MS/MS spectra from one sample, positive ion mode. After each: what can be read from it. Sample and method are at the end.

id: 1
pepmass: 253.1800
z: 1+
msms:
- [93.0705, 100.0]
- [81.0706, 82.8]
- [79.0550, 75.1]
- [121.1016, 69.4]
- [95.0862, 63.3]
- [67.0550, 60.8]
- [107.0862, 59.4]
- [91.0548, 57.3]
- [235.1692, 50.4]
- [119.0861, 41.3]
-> The ion is C15H25O3+. (p = 1.00). Eluted at 15.6 min.
Peak assignments: 67.0550 C5H7+ loss of C10H18O3; 79.0550 C6H7+ loss of C9H18O3; 81.0706 C6H9+ loss of C9H16O3; 91.0548 C7H7+ loss of C8H18O3; 93.0705 C7H9+ loss of C8H16O3; 95.0862 C7H11+ loss of C8H14O3; 107.0862 C8H11+ loss of C7H14O3; 119.0861 C9H11+ loss of C6H14O3; 121.1016 C9H13+ loss of C6H12O3

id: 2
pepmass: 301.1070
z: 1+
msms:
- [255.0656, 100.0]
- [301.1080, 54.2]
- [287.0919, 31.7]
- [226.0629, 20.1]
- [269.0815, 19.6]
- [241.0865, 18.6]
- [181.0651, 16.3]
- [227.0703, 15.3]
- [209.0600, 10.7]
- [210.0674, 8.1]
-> The ion is C17H17O5+. (p = 1.00). Eluted at 15.7 min.
Peak assignments: 181.0651 C13H9O+ loss of C4H8O4; 209.0600 C14H9O2+ loss of C3H8O3; 226.0629 C14H10O3+•; 227.0703 C14H11O3+ loss of C3H6O2; 241.0865 C15H13O3+ loss of C2H4O2; 255.0656 C15H11O4+ loss of C2H6O; 269.0815 C16H13O4+ loss of CH4O; 287.0919 C16H15O5+ loss of CH2; 301.1080 precursor

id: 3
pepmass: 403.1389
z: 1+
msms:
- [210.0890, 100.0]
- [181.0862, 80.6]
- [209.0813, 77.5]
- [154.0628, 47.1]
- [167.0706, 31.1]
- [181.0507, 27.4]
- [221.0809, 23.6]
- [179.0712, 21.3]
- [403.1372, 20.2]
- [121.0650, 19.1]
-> Ion C21H23O8+, likely [M+H]+ of C21H22O8; structure open. (p = 0.94). Eluted at 15.6 min.
Peak assignments: 121.0650 C8H9O+; 154.0628 C8H10O3+•; 167.0706 C9H11O3+; 179.0712 C10H11O3+; 181.0507 C9H9O4+; 181.0862 C10H13O3+; 209.0813 C11H13O4+ loss of C10H10O4; 210.0890 C11H14O4+•; 221.0809 C12H13O4+ loss of C9H10O4; 403.1372 precursor

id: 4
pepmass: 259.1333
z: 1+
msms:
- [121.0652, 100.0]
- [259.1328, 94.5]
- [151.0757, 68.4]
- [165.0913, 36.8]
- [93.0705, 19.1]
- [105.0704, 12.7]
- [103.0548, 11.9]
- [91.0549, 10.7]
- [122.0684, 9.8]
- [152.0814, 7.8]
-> The ion is C16H19O3+. (p = 1.00). Eluted at 15.7 min.
Peak assignments: 91.0549 C7H7+ loss of C9H12O3; 93.0705 C7H9+ loss of C9H10O3; 103.0548 C8H7+ loss of C8H12O3; 105.0704 C8H9+ loss of C8H10O3; 121.0652 C8H9O+ loss of C8H10O2; 151.0757 C9H11O2+ loss of C7H8O; 165.0913 C10H13O2+ loss of C6H6O; 259.1328 precursor

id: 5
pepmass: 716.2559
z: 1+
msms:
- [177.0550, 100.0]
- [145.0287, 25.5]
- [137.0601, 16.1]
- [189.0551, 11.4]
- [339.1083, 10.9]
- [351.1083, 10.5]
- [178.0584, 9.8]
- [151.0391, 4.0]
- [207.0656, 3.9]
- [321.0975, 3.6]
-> Ion C35H42NO15+, likely [M+NH4]+ of C35H38O15; structure open. (p = 0.97). Eluted at 15.5 min.
Peak assignments: 137.0601 C8H9O2+; 145.0287 C9H5O2+; 151.0391 C8H7O3+; 177.0550 C10H9O3+; 189.0551 C11H9O3+; 339.1083 C16H19O8+; 351.1083 C17H19O8+

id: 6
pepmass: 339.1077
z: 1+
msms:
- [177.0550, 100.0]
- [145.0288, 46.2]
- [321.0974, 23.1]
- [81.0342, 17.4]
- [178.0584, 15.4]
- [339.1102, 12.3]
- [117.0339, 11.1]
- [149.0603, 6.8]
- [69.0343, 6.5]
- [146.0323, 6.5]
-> The ion is C16H19O8+. Likely class: Cinnamic acids and derivatives. (p = 1.00). Eluted at 15.5 min.
Peak assignments: 69.0343 C4H5O+; 81.0342 C5H5O+; 117.0339 C8H5O+; 145.0288 C9H5O2+ loss of C7H14O6; 149.0603 C9H9O2+ loss of C7H10O6; 177.0550 C10H9O3+ loss of C6H10O5; 321.0974 C16H17O7+ loss of H2O; 339.1102 precursor

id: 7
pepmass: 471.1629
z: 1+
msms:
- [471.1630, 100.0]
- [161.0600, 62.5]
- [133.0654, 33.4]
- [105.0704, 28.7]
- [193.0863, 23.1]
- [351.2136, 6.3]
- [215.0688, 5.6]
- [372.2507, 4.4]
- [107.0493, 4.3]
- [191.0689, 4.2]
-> Ion C23H28NaO9+, likely [M+Na]+ of C23H28O9; structure open. (p = 0.97). Eluted at 15.4 min.
Peak assignments: 105.0704 C8H9+; 107.0493 C7H7O+; 133.0654 C9H9O+; 161.0600 C10H9O2+; 191.0689 C9H12NaO3+; 193.0863 C11H13O3+; 215.0688 C11H12NaO3+; 471.1630 precursor
Possible structures for C23H28O9 [M+Na]+ (probability): COc1cc(C(O)C(CO)Oc2c(OC)cc(C=CCOC(C)=O)cc2OC)ccc1O (in silico) 0.10; other 0.90

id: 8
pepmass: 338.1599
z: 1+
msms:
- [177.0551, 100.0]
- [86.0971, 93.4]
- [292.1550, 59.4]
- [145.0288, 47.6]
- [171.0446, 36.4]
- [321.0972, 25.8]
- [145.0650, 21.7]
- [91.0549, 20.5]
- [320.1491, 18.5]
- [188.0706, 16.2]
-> Ion C17H24NO6+, likely [M+H]+ of C17H23NO6; structure open. (p = 0.97). Eluted at 15.5 min.
Peak assignments: 86.0971 C5H12N+; 91.0549 C7H7+; 145.0288 C9H5O2+ loss of C8H19NO4; 145.0650 C10H9O+ loss of C7H15NO5; 171.0446 C11H7O2+ loss of C6H17NO4; 177.0551 C10H9O3+ loss of C7H15NO3; 188.0706 C11H10NO2+ loss of C6H14O4; 292.1550 C16H22NO4+ loss of CH2O2

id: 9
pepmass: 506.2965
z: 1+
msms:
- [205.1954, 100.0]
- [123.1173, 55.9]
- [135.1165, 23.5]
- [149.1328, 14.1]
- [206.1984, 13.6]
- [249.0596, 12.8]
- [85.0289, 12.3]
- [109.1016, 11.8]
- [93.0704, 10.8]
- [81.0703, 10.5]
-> Ion C24H44NO10+, likely [M+NH4]+ of C24H40O10; structure open. (p = 0.96). Eluted at 15.7 min.
Peak assignments: 81.0703 C6H9+; 85.0289 C4H5O2+; 93.0704 C7H9+; 109.1016 C8H13+; 123.1173 C9H15+; 135.1165 C10H15+; 149.1328 C11H17+; 205.1954 C15H25+

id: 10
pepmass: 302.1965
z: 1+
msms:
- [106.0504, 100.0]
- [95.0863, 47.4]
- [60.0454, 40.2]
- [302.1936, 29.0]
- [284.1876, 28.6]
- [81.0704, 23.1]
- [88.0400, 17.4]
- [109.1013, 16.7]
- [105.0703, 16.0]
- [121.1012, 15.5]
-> Ion C15H28NO5+, likely [M+H]+ of C15H27NO5; structure open. (p = 0.95). Eluted at 15.5 min.
Peak assignments: 60.0454 C2H6NO+; 81.0704 C6H9+; 88.0400 C3H6NO2+; 95.0863 C7H11+; 105.0703 C8H9+ loss of C7H19NO5; 106.0504 C3H8NO3+ loss of C12H20O2; 109.1013 C8H13+ loss of C7H15NO5; 121.1012 C9H13+ loss of C6H15NO5; 284.1876 C15H26NO4+ loss of H2O

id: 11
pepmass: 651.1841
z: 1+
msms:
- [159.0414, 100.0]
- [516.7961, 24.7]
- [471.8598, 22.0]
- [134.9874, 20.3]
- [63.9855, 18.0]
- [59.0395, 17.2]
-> Unknown. Eluted at 15.6 min.

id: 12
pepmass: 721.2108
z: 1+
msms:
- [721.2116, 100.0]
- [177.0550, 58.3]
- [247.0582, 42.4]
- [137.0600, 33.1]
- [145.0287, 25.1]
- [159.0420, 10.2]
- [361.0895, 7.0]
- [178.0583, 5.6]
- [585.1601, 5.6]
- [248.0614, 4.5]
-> Ion C35H38NaO15+, likely [M+Na]+ of C35H38O15; structure open. Another ion of the same compound would help confirm this. (p = 0.91). Eluted at 15.5 min.
Peak assignments: 137.0600 C8H9O2+; 145.0287 C9H5O2+; 159.0420 C8H8NaO2+; 177.0550 C10H9O3+; 247.0582 C11H12NaO5+; 585.1601 C27H30NaO13+ loss of C8H8O2; 721.2116 precursor

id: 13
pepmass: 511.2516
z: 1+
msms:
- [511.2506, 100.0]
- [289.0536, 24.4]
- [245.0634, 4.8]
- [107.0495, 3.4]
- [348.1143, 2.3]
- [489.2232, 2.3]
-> The ion is C24H40NaO10+. (p = 0.97). Eluted at 15.7 min.
Peak assignments: 107.0495 C7H7O+; 245.0634 C8H14NaO7+; 289.0536 C9H14NaO9+; 511.2506 precursor

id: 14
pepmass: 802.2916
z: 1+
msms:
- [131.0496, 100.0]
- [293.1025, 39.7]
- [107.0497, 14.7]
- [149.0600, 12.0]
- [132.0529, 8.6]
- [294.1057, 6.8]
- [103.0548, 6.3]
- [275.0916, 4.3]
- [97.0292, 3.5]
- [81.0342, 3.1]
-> Ion C39H48NO17+, likely [M+NH4]+ of C39H44O17; structure open. (p = 0.97). Eluted at 15.7 min.
Peak assignments: 103.0548 C8H7+; 107.0497 C7H7O+; 131.0496 C9H7O+; 149.0600 C9H9O2+; 275.0916 C15H15O5+; 293.1025 C15H17O6+

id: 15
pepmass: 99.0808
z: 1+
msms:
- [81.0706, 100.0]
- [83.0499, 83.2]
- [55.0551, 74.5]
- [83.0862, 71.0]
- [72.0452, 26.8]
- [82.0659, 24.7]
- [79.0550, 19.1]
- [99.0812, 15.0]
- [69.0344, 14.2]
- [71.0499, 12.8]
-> Ion C6H11O+, likely [M+H]+ of C6H10O; structure open. (p = 0.93). Eluted at 15.6 min.
Peak assignments: 55.0551 C4H7+ loss of C2H4O; 69.0344 C4H5O+ loss of C2H6; 71.0499 C4H7O+ loss of C2H4; 81.0706 C6H9+ loss of H2O; 83.0499 C5H7O+ loss of CH4; 99.0812 precursor

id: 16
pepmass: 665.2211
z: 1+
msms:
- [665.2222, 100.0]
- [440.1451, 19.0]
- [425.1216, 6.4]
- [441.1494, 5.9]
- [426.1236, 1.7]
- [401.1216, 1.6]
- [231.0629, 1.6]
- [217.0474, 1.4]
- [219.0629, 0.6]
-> Ion C33H38NaO13+, likely [M+Na]+ of C33H38O13; structure open. (p = 0.99). Eluted at 15.4 min.
Peak assignments: 217.0474 C10H10NaO4+; 231.0629 C11H12NaO4+; 401.1216 C19H22NaO8+; 425.1216 C21H22NaO8+; 440.1451 C22H25NaO8+•; 665.2222 precursor
Possible structures for C33H38O13 [M+Na]+ (probability): HDPP-syringaresinol, COc1cc(C(=O)C(CO)Oc2c(OC)cc(C3OCC4C(c5cc(OC)c(O)c(OC)c5)OCC34)cc2OC)cc(OC)c1O (in silico) 0.23; other 0.77

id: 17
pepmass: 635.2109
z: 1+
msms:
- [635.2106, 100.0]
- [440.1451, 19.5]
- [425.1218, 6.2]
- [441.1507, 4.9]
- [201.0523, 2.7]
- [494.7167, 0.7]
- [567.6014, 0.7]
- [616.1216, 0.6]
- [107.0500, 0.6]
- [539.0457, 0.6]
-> Ion C32H36NaO12+, likely [M+Na]+ of C32H36O12; structure open. (p = 0.98). Eluted at 15.5 min.
Peak assignments: 201.0523 C10H10NaO3+; 425.1218 C21H22NaO8+; 440.1451 C22H25NaO8+•; 635.2106 precursor

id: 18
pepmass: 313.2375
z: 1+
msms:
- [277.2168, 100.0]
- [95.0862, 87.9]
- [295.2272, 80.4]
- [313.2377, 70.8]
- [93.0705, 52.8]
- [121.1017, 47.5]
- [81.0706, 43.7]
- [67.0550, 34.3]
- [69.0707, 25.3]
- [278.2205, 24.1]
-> Ion C18H33O4+, likely [M+H]+ of C18H32O4; structure open. (p = 0.75). Eluted at 15.4 min.
Peak assignments: 67.0550 C5H7+; 69.0707 C5H9+; 81.0706 C6H9+; 93.0705 C7H9+; 95.0862 C7H11+; 121.1017 C9H13+ loss of C9H20O4; 277.2168 C18H29O2+ loss of 2 H2O; 295.2272 C18H31O3+ loss of H2O; 313.2377 precursor

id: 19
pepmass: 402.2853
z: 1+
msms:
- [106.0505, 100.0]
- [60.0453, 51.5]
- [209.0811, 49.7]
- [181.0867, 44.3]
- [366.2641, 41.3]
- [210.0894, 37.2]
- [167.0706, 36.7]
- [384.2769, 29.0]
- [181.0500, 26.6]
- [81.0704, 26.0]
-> Ion C21H40NO6+, likely [M+H]+ of C21H39NO6; structure open. (p = 0.97). Eluted at 15.6 min.
Peak assignments: 60.0453 C2H6NO+; 81.0704 C6H9+; 106.0505 C3H8NO3+; 167.0706 C9H11O3+; 181.0500 C9H9O4+; 181.0867 C10H13O3+; 209.0811 C11H13O4+ loss of C10H27NO2; 210.0894 C11H14O4+•; 384.2769 C21H38NO5+ loss of H2O

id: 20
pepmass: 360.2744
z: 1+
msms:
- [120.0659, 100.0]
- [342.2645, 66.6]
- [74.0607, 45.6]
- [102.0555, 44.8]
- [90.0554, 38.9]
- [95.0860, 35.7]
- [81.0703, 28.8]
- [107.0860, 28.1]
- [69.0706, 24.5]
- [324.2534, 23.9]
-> Ion C19H38NO5+, likely [M+H]+ of C19H37NO5; structure open. (p = 0.83). Eluted at 15.6 min.
Peak assignments: 69.0706 C5H9+; 74.0607 C3H8NO+; 81.0703 C6H9+; 90.0554 C3H8NO2+; 95.0860 C7H11+; 102.0555 C4H8NO2+; 107.0860 C8H11+; 120.0659 C4H10NO3+; 342.2645 C19H36NO4+ loss of H2O

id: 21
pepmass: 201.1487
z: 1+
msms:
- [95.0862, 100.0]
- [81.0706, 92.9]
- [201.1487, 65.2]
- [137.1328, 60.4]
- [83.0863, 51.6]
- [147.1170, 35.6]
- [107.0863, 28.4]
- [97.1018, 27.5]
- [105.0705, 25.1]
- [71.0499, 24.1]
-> Ion C11H21O3+, likely [M+H]+ of C11H20O3; structure open. (p = 0.97). Eluted at 15.4 min.
Peak assignments: 71.0499 C4H7O+ loss of C7H14O2; 81.0706 C6H9+ loss of C5H12O3; 83.0863 C6H11+ loss of C5H10O3; 95.0862 C7H11+ loss of C4H10O3; 97.1018 C7H13+ loss of C4H8O3; 105.0705 C8H9+ loss of C3H12O3; 107.0863 C8H11+ loss of C3H10O3; 137.1328 C10H17+ loss of CH2O2 + H2O; 147.1170 C11H15+ loss of 3 H2O; 201.1487 precursor

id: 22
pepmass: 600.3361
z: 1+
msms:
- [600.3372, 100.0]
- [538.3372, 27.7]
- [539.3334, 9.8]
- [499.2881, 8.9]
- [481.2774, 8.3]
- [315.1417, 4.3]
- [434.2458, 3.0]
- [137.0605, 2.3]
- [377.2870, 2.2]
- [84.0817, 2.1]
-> No annotation. Eluted at 15.6 min.

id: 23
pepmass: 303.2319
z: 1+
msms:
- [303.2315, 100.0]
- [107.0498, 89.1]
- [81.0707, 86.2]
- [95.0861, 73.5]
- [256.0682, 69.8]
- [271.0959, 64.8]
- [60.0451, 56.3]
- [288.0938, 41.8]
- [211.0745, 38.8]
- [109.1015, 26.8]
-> The ion is C20H31O2+. (p = 1.00). Eluted at 15.7 min.
Peak assignments: 81.0707 C6H9+; 95.0861 C7H11+; 107.0498 C7H7O+ loss of C13H24O; 109.1015 C8H13+ loss of C12H18O2; 303.2315 precursor

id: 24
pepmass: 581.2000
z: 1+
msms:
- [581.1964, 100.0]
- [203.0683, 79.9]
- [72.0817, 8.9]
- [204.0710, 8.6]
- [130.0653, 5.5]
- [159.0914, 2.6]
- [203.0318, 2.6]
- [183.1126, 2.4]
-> No confident match or formula. Eluted at 15.4 min.

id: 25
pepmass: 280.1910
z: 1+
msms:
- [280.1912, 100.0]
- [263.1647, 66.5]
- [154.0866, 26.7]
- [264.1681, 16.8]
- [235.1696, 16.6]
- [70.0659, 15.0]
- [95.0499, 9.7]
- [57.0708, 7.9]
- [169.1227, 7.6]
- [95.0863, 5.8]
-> The ion is C16H26NO3+. (p = 1.00). Eluted at 15.5 min.
Peak assignments: 57.0708 C4H9+; 70.0659 C4H8N+; 95.0499 C6H7O+ loss of C10H19NO2; 95.0863 C7H11+ loss of C9H15NO3; 154.0866 C8H12NO2+ loss of C8H14O; 169.1227 C10H17O2+ loss of C6H9NO; 235.1696 C15H23O2+ loss of CH3NO; 263.1647 C16H23O3+ loss of NH3; 280.1912 precursor

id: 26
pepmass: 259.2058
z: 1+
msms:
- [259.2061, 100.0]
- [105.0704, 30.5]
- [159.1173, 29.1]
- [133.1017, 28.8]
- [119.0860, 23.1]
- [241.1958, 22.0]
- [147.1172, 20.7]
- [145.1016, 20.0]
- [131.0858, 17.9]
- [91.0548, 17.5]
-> The ion is C18H27O+. (p = 1.00). Eluted at 15.6 min.
Peak assignments: 91.0548 C7H7+ loss of C11H20O; 105.0704 C8H9+ loss of C10H18O; 119.0860 C9H11+ loss of C9H16O; 131.0858 C10H11+ loss of C8H16O; 133.1017 C10H13+ loss of C8H14O; 145.1016 C11H13+ loss of C7H14O; 147.1172 C11H15+ loss of C7H12O; 159.1173 C12H15+ loss of C6H12O; 241.1958 C18H25+ loss of H2O; 259.2061 precursor

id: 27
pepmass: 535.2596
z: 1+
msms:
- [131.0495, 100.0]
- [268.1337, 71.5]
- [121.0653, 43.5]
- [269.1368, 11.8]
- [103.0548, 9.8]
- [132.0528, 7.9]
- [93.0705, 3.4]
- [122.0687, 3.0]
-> The ion is C34H35N2O4+. (p = 0.99). Eluted at 15.7 min.
Peak assignments: 103.0548 C8H7+; 121.0653 C8H9O+; 131.0495 C9H7O+; 268.1337 C17H18NO2+

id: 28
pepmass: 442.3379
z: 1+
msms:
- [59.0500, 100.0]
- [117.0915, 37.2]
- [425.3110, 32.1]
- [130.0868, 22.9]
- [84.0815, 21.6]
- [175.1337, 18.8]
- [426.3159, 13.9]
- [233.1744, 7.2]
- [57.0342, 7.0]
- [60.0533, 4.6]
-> The ion is C21H48NO8+. (p = 1.00). Eluted at 15.4 min.
Peak assignments: 57.0342 C3H5O+; 59.0500 C3H7O+; 117.0915 C6H13O2+; 175.1337 C9H19O3+

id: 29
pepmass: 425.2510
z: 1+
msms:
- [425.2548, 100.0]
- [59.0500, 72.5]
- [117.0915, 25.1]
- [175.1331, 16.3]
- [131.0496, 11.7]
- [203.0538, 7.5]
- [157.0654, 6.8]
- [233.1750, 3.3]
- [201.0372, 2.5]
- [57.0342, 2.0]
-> Unknown. Eluted at 15.5 min.

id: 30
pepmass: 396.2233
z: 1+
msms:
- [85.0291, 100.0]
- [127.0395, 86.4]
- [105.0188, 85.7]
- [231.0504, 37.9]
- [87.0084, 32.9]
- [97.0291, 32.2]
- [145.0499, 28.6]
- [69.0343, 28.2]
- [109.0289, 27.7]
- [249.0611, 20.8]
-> Ion C17H34NO9+, likely [M+NH4]+ of C17H30O9; structure open. (p = 0.98). Eluted at 15.4 min.
Peak assignments: 69.0343 C4H5O+; 85.0291 C4H5O2+; 87.0084 C3H3O3+; 97.0291 C5H5O2+; 105.0188 C3H5O4+; 109.0289 C6H5O2+; 127.0395 C6H7O3+; 145.0499 C6H9O4+
Possible structures for C17H30O9 [M+NH4]+ (probability): CCCCCCCCOC1OC(COC(=O)CC(=O)O)C(O)C(O)C1O (in silico) 0.17; other 0.83

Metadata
Organism or sample type: Cyrtopodium glutiniferum
Instrument: Q Exactive Plus
Preparation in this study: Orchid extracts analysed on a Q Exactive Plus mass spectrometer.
Dataset: Cyrtopodium glutiniferum Atlantic Forest
